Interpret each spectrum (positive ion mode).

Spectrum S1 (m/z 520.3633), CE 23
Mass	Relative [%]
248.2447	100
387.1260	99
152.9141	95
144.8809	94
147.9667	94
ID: No confident match or formula. RT 1213 s.

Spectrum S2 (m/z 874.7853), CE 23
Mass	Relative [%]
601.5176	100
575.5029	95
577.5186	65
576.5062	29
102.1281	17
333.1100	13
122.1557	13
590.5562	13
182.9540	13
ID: Composition C55H104NO6+; not identified further. Class: Glycerolipids. RT 1224 s.
Annotated peaks: 575.5029: C37H67O4+; 577.5186: C37H69O4+; 601.5176: C39H69O4+

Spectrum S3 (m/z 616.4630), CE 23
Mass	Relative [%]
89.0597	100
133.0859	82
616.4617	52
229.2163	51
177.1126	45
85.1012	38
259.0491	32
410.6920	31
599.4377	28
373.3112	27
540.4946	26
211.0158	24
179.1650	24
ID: Likely formula C30H62O11 ([M+NH4]+, ion C30H66NO11+). Class: Organooxygen compounds. RT 1269 s.
Structure candidates for C30H62O11 [M+NH4]+, most likely first: CCCCCCCCCCOCCOCCOCCOCCOCCOCCOCCOCCOCCOCCO (0.51); not listed (0.49)
Annotated peaks: 85.1012: C6H13+; 89.0597: C4H9O2+; 133.0859: C6H13O3+; 177.1126: C8H17O4+; 229.2163: C14H29O2+; 599.4377: C30H63O11+ loss of NH3; 616.4617: C30H66NO11+ precursor

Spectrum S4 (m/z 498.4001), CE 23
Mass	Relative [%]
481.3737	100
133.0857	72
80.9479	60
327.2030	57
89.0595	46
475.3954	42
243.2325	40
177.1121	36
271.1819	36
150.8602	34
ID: Likely formula C25H52O8 ([M+NH4]+, ion C25H56NO8+). Class: Organooxygen compounds. RT 1283 s.
Structure candidates for C25H52O8 [M+NH4]+, most likely first: CCCCCCCCCCCOCCOCCOCCOCCOCCOCCOCCO (0.51); not listed (0.49)
Annotated peaks: 89.0595: C4H9O2+; 133.0857: C6H13O3+; 177.1121: C8H17O4+; 243.2325: C15H31O2+; 481.3737: C25H53O8+ loss of NH3

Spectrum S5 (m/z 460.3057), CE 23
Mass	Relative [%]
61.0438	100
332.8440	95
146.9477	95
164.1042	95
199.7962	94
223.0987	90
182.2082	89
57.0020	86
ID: No confident match or formula. RT 1287 s.

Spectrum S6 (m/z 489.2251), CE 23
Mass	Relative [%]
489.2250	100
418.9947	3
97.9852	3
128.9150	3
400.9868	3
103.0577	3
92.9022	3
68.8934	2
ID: No confident match or formula. RT 1338 s.

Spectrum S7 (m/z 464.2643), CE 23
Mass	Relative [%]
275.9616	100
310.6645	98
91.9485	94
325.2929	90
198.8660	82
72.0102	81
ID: No annotation. RT 1368 s.

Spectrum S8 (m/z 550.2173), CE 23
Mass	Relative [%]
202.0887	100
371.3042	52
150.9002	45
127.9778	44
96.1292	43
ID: No confident match or formula. RT 1390 s.

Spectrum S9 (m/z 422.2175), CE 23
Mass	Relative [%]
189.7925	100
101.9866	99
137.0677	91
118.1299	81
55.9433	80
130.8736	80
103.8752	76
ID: No annotation. RT 1394 s.

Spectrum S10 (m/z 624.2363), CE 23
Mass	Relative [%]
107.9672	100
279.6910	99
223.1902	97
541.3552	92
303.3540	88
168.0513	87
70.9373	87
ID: Unassigned. RT 1467 s.

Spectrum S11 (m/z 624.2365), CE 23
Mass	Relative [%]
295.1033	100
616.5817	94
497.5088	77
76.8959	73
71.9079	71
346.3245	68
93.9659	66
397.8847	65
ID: No annotation. RT 1488 s.

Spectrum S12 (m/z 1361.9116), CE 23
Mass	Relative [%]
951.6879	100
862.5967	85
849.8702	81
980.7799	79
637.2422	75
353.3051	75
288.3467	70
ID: No annotation. RT 1490 s.

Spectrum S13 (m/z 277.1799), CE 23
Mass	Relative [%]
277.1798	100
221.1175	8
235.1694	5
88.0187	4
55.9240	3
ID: Composition C17H25O3+; not identified further. RT 1591 s.
Annotated peaks: 221.1175: C13H17O3+ loss of C4H8; 235.1694: C15H23O2+ loss of C2H2O; 277.1798: C17H25O3+ precursor

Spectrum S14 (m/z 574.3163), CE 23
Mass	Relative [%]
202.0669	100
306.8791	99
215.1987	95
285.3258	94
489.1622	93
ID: Unknown. RT 1591 s.

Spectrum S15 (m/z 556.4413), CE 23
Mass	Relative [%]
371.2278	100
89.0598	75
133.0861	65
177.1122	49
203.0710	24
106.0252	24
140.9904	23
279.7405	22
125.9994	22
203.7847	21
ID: Composition C28H62NO9+; not identified further. Class: Organooxygen compounds. RT 1603 s.
Annotated peaks: 89.0598: C4H9O2+; 133.0861: C6H13O3+; 177.1122: C8H17O4+; 371.2278: C16H35O9+ loss of C12H27N

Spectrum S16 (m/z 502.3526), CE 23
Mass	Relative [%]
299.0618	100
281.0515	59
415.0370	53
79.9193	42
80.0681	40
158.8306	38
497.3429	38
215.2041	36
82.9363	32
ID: No annotation. RT 1610 s.

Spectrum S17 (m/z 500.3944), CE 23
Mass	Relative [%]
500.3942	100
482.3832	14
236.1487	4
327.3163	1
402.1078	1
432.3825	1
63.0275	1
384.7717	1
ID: Ion formula probably C28H54NO6+. RT 1612 s.
Annotated peaks: 236.1487: C10H22NO5+; 482.3832: C28H52NO5+ loss of H2O; 500.3942: C28H54NO6+ precursor

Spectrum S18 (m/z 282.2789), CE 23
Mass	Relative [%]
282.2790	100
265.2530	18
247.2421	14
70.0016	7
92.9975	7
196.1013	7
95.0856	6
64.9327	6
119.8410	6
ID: Composition C18H36NO+; not identified further. RT 1618 s.
Annotated peaks: 95.0856: C7H11+ loss of C11H25NO; 247.2421: C18H31+ loss of H2O + NH3; 265.2530: C18H33O+ loss of NH3; 282.2790: C18H36NO+ precursor

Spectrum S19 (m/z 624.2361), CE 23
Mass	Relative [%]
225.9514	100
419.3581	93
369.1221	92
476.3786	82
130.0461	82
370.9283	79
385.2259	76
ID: Unassigned. RT 1628 s.

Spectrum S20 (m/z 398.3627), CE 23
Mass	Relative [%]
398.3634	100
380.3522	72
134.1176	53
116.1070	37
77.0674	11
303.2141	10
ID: Composition C24H48NO3+; not identified further. RT 1660 s.
Annotated peaks: 116.1070: C6H14NO+; 134.1176: C6H16NO2+; 380.3522: C24H46NO2+ loss of H2O; 398.3634: C24H48NO3+ precursor

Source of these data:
Species: Homo sapiens
Mass spectrometer: Thermo Orbitrap Exploris 240
Preparation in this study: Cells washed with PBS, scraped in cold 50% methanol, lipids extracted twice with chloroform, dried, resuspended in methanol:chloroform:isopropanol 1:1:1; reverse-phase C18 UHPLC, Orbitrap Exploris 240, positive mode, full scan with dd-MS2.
This injection: material: cultured fibroblast cells; treatment: HCMV infection (TB40/E-GFP); strain: HFF-hTERT fibroblasts; time: 48 hours post infection; chromatography: Reversed phase; Phenomenex Kinetex C18 (100 x 2.1mm,2.6um)
Dataset: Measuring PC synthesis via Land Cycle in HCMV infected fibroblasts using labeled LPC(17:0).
